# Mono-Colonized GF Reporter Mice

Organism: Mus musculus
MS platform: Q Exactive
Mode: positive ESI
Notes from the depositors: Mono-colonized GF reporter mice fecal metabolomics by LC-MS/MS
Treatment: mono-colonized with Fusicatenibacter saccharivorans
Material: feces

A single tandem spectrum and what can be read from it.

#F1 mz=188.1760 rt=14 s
- 60.0812:56 [C3H10N+]
- 72.0811:100 [C4H10N+]
- 84.0809:90 [C5H10N+]
- 100.0757:89 [C5H10NO+]
- 126.0916:18
- 129.1025:36 [C6H13N2O+]
- 130.0502:78
- 130.0866:57
- 171.1493:35 [C9H19N2O+]
- 188.1761:27 [precursor]

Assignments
F1 (188.1760): C9H21N3O, [M+H]+: N1-Acetylspermidine or an isomer (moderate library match). CC(=O)NCCCNCCCCN. Class: Organic acids and derivatives / Carboximidic acids and derivatives.
